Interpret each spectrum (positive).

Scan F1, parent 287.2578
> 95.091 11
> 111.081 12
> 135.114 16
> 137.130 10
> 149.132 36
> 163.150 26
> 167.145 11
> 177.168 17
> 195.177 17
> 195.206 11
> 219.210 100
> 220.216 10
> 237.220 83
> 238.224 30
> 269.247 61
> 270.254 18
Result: Ion C17H35O3+, likely [M+H]+ of C17H34O3; structure open. Observed at 8.5 min.
Structure candidates for C17H34O3 [M+H]+, most likely first: methyl 9-hydroxyhexadecanoate, CCCCCCCC(O)CCCCCCCC(=O)OC (15%) | methyl 10-hydroxyhexadecanoate, CCCCCCC(O)CCCCCCCCC(=O)OC (10%) | methyl 11-hydroxyhexadecanoate, CCCCCC(O)CCCCCCCCCC(=O)OC (8%) | Methyl 16-hydroxyhexadecanoate, COC(=O)CCCCCCCCCCCCCCCO (3%) | methyl 8-hydroxyhexadecanoate, CCCCCCCCC(O)CCCCCCC(=O)OC (3%) | other (61%)
Peak formulas, by exact mass: 111.081 C7H11O+ | 149.132 C11H17+ | 219.210 C16H27+ | 237.220 C16H29O+ | 269.247 C17H33O2+

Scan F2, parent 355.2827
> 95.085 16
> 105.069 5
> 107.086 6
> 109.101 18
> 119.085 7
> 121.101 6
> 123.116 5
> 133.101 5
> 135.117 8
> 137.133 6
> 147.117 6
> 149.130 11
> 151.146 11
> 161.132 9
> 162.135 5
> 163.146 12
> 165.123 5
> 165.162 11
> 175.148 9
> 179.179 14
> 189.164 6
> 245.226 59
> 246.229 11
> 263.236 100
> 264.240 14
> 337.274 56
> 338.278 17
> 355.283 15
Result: Ion C21H39O4+, likely [M+H]+ of C21H38O4; structure open. Class: Fatty Acyls. Observed at 8.6 min.
Peak formulas, by exact mass: 95.085 C7H11+ | 105.069 C8H9+ | 107.086 C8H11+ | 109.101 C8H13+ | 119.085 C9H11+ | 121.101 C9H13+ | 123.116 C9H15+ | 133.101 C10H13+ | 135.117 C10H15+ | 147.117 C11H15+ | 161.132 C12H17+ | 175.148 C13H19+ | 179.179 C13H23+ | 189.164 C14H21+ | 245.226 C18H29+ | 263.236 C18H31O+ | 337.274 C21H37O3+ | 355.283 precursor

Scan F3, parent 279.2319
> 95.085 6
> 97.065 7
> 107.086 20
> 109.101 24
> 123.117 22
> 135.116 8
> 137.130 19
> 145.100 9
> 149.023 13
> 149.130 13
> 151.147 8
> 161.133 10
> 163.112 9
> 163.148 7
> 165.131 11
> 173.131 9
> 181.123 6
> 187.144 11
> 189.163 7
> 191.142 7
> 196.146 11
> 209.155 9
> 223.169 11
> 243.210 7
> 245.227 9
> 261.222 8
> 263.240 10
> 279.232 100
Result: Composition C18H31O2+; not identified further. Observed at 8.9 min.
Peak formulas, by exact mass: 95.085 C7H11+ | 97.065 C6H9O+ | 107.086 C8H11+ | 109.101 C8H13+ | 123.117 C9H15+ | 135.116 C10H15+ | 145.100 C11H13+ | 151.147 C11H19+ | 161.133 C12H17+ | 163.112 C11H15O+ | 163.148 C12H19+ | 181.123 C11H17O2+ | 189.163 C14H21+ | 191.142 C13H19O+ | 223.169 C14H23O2+ | 243.210 C18H27+ | 279.232 precursor

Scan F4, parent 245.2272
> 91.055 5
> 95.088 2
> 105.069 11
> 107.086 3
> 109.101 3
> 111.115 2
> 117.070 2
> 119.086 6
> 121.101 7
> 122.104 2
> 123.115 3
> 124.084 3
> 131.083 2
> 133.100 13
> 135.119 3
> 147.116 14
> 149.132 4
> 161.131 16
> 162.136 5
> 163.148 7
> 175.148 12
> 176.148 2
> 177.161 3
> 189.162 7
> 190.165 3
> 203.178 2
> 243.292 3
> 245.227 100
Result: Composition C18H29+; not identified further. Observed at 9.0 min.
Structure candidates for C18H30O [M+H-H2O]+, most likely first: octadeca-7,9,12,15-tetraen-6-ol, CCC=CCC=CCC=CC=CC(O)CCCCC (11%) | octadeca-6,10,12,15-tetraen-9-ol, CCC=CCC=CC=CC(O)CC=CCCCCC (6%) | octadeca-4,6,9,12-tetraen-3-ol, CCCCCC=CCC=CCC=CC=CC(O)CC (4%) | other (79%)
Peak formulas, by exact mass: 105.069 C8H9+ | 107.086 C8H11+ | 109.101 C8H13+ | 117.070 C9H9+ | 119.086 C9H11+ | 121.101 C9H13+ | 133.100 C10H13+ | 147.116 C11H15+ | 149.132 C11H17+ | 161.131 C12H17+ | 163.148 C12H19+ | 175.148 C13H19+ | 245.227 precursor

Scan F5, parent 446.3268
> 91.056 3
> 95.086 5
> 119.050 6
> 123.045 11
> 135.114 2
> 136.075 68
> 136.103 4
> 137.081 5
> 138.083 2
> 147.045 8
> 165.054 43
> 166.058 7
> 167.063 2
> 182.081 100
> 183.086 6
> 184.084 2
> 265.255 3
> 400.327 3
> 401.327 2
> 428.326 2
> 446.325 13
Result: Composition C27H44NO4+; not identified further. Observed at 9.0 min.
Peak formulas, by exact mass: 123.045 C7H7O2+ | 136.075 C8H10NO+ | 165.054 C9H9O3+ | 182.081 C9H12NO3+ | 446.325 precursor

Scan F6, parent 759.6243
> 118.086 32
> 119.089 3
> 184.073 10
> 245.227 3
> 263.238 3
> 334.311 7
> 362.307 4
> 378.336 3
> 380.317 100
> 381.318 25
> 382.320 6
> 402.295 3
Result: Composition C46H83N2O6+; not identified further. Observed at 9.1 min.
Peak formulas, by exact mass: 118.086 C5H12NO2+ | 334.311 C22H40NO+ | 380.317 C23H42NO3+

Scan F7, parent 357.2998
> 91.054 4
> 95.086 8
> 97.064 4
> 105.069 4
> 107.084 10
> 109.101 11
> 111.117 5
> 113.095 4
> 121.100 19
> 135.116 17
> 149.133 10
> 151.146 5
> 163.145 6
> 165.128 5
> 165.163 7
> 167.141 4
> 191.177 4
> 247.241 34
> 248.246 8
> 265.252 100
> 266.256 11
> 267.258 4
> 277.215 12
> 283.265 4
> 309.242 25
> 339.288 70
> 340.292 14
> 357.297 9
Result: [M+H]+ of C21H40O4. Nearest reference: MG 18:1; the fit is partial. Observed at 9.3 min.
Peak formulas, by exact mass: 95.086 C7H11+ | 109.101 C8H13+ | 111.117 C8H15+ | 121.100 C9H13+ | 135.116 C10H15+ | 165.163 C12H21+ | 247.241 C18H31+ | 265.252 C18H33O+ | 339.288 C21H39O3+ | 357.297 precursor

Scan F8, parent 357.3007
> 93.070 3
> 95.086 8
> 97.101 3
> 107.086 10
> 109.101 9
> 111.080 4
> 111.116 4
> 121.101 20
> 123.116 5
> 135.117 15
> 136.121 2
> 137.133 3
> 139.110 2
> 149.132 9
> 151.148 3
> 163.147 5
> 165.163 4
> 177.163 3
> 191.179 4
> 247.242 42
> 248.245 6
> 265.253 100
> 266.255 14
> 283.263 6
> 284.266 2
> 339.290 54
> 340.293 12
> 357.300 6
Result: Lipid MG 18:1 (C21H40O4, [M+H]+), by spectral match. Observed at 9.5 min.
Peak formulas, by exact mass: 93.070 C7H9+ | 95.086 C7H11+ | 97.101 C7H13+ | 107.086 C8H11+ | 109.101 C8H13+ | 111.080 C7H11O+ | 111.116 C8H15+ | 121.101 C9H13+ | 123.116 C9H15+ | 135.117 C10H15+ | 137.133 C10H17+ | 149.132 C11H17+ | 151.148 C11H19+ | 163.147 C12H19+ | 165.163 C12H21+ | 177.163 C13H21+ | 191.179 C14H23+ | 247.242 C18H31+ | 265.253 C18H33O+ | 283.263 C18H35O2+ | 339.290 C21H39O3+ | 357.300 precursor

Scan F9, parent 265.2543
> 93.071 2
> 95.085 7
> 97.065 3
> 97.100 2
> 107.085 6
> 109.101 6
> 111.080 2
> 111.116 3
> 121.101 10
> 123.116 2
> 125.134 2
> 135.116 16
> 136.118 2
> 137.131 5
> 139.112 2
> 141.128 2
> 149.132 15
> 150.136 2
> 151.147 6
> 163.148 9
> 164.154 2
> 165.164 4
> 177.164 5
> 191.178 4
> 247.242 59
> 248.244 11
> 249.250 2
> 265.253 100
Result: Composition C18H33O+; not identified further. Observed at 9.5 min.
Peak formulas, by exact mass: 95.085 C7H11+ | 97.065 C6H9O+ | 107.085 C8H11+ | 109.101 C8H13+ | 111.116 C8H15+ | 121.101 C9H13+ | 135.116 C10H15+ | 149.132 C11H17+ | 163.148 C12H19+ | 165.164 C12H21+ | 177.164 C13H21+ | 191.178 C14H23+ | 247.242 C18H31+

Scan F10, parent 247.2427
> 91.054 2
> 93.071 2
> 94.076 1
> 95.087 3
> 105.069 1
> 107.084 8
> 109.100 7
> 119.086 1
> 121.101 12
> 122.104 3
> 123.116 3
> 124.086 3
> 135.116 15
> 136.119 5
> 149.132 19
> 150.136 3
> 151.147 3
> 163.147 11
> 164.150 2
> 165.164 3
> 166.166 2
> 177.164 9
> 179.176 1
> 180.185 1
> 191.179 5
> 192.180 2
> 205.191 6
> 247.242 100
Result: Composition C18H31+; not identified further. Observed at 9.5 min.
Peak formulas, by exact mass: 91.054 C7H7+ | 105.069 C8H9+ | 107.084 C8H11+ | 119.086 C9H11+ | 121.101 C9H13+ | 123.116 C9H15+ | 135.116 C10H15+ | 149.132 C11H17+ | 163.147 C12H19+ | 165.164 C12H21+ | 177.164 C13H21+ | 191.179 C14H23+ | 247.242 precursor

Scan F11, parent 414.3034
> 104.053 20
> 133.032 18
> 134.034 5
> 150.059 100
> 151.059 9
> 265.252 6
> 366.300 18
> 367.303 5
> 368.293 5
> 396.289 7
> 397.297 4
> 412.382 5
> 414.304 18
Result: [M+H]+ of C23H43NO3S. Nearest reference: FA 18:1 amide of methionine; the fit is partial. Double-bond position and branching are not determined. Observed at 9.6 min.
Peak formulas, by exact mass: 104.053 C4H10NS+ | 133.032 C5H9O2S+ | 150.059 C5H12NO2S+ | 265.252 C18H33O+ | 366.300 C22H40NO3+ | 414.304 precursor

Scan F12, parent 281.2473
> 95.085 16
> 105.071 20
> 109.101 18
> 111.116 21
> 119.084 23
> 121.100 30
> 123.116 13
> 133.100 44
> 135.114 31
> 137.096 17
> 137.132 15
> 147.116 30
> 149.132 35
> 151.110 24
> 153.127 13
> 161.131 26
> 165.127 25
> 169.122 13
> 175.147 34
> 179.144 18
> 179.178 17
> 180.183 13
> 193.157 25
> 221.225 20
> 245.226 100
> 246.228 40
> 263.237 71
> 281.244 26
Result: Composition C18H33O2+; not identified further. Observed at 9.7 min.
Peak formulas, by exact mass: 95.085 C7H11+ | 109.101 C8H13+ | 111.116 C8H15+ | 119.084 C9H11+ | 121.100 C9H13+ | 123.116 C9H15+ | 133.100 C10H13+ | 137.096 C9H13O+ | 137.132 C10H17+ | 147.116 C11H15+ | 149.132 C11H17+ | 153.127 C10H17O+ | 165.127 C11H17O+ | 169.122 C10H17O2+ | 179.144 C12H19O+ | 221.225 C16H29+ | 245.226 C18H29+ | 263.237 C18H31O+ | 281.244 precursor

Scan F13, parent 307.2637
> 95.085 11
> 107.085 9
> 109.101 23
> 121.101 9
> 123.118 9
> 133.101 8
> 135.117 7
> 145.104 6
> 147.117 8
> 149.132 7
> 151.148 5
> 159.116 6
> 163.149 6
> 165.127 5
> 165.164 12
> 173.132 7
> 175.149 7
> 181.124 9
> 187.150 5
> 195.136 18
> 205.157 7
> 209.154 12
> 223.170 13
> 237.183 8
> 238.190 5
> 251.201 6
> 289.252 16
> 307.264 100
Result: Composition C20H35O2+; not identified further. Observed at 9.8 min.
Peak formulas, by exact mass: 95.085 C7H11+ | 107.085 C8H11+ | 109.101 C8H13+ | 121.101 C9H13+ | 133.101 C10H13+ | 135.117 C10H15+ | 147.117 C11H15+ | 149.132 C11H17+ | 151.148 C11H19+ | 159.116 C12H15+ | 163.149 C12H19+ | 165.127 C11H17O+ | 165.164 C12H21+ | 195.136 C12H19O2+ | 209.154 C13H21O2+ | 237.183 C15H25O2+ | 251.201 C16H27O2+ | 289.252 C20H33O+ | 307.264 precursor

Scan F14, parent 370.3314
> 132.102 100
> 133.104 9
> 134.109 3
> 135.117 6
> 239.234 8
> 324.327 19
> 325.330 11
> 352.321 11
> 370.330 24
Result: [M+H]+ of C22H43NO3. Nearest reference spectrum Leu-C16:0, CCCCCCCCCCCCCCCC(=O)NC(CC(C)C)C(=O)O; the fit is partial, so an isomer is as likely. Chain isomers are possible. Observed at 9.8 min.
Peak formulas, by exact mass: 132.102 C6H14NO2+ | 324.327 C21H42NO+ | 352.321 C22H42NO2+ | 370.330 precursor

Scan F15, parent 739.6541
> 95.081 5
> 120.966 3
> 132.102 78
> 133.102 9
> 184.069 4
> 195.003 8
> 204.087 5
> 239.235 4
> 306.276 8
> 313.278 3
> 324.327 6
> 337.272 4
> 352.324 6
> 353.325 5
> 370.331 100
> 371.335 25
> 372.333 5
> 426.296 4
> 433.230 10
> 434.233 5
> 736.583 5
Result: Composition C44H87N2O6+; not identified further. Observed at 9.9 min.
Peak formulas, by exact mass: 132.102 C6H14NO2+ | 133.102 C10H13+ | 204.087 C8H14NO5+ | 239.235 C16H31O+ | 337.272 C21H37O3+ | 370.331 C22H44NO3+

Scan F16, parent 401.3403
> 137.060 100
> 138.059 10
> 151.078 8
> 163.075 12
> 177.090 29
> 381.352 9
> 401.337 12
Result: Composition C27H45O2+; not identified further. Observed at 9.9 min.
Structure candidates for C27H44O2 [M+H]+, most likely first: CC(=CCCC1(C)CCc2cc(O)cc(C)c2O1)CCCC(C)CCCC(C)C (30%) | other (70%)
Peak formulas, by exact mass: 137.060 C8H9O2+ | 163.075 C10H11O2+ | 177.090 C11H13O2+ | 401.337 precursor

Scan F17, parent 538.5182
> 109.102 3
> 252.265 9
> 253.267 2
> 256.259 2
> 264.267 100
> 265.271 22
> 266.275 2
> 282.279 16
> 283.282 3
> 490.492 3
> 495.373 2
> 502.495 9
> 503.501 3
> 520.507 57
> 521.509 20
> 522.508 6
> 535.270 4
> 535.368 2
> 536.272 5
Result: Lipid: Cer 18:1;O2/16:0 (C34H67NO3, [M+H]+). Double-bond positions are not determined. Observed at 9.9 min.
Peak formulas, by exact mass: 264.267 C18H34N+ | 282.279 C18H36NO+ | 502.495 C34H64NO+ | 520.507 C34H66NO2+

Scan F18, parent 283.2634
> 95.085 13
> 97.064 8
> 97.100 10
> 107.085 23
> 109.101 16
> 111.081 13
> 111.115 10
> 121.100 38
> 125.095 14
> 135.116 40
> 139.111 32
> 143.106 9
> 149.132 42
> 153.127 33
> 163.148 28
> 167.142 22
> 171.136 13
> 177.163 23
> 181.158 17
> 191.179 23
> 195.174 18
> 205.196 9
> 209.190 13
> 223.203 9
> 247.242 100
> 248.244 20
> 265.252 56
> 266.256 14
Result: Composition C18H35O2+; not identified further. Observed at 10.1 min.
Peak formulas, by exact mass: 95.085 C7H11+ | 97.100 C7H13+ | 107.085 C8H11+ | 109.101 C8H13+ | 111.081 C7H11O+ | 121.100 C9H13+ | 125.095 C8H13O+ | 135.116 C10H15+ | 139.111 C9H15O+ | 143.106 C8H15O2+ | 149.132 C11H17+ | 153.127 C10H17O+ | 167.142 C11H19O+ | 181.158 C12H21O+ | 195.174 C13H23O+ | 205.196 C15H25+ | 209.190 C14H25O+ | 247.242 C18H31+ | 265.252 C18H33O+

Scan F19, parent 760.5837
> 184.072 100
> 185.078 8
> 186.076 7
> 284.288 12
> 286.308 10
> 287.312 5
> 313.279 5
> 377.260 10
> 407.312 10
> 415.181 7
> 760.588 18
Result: [M+H]+ of PC 34:1, C42H82NO8P (rule-based lipid annotation). Sum composition; the individual chains are not resolved. Observed at 10.2 min.
Peak formulas, by exact mass: 184.072 C5H15NO4P+ | 760.588 precursor

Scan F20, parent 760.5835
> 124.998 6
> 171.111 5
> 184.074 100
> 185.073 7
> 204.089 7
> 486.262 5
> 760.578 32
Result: [M+H]+ of PC 34:1, C42H82NO8P (rule-based lipid annotation). Sum composition; the individual chains are not resolved. Observed at 10.3 min.
Peak formulas, by exact mass: 184.074 C5H15NO4P+ | 760.578 precursor

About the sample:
Organism: Homo sapiens
Acquired on: maXis
Study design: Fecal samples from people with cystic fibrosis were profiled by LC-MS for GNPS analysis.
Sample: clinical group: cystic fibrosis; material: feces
Project: CF Fecal study
Keywords: cystic fibrosis, fecal
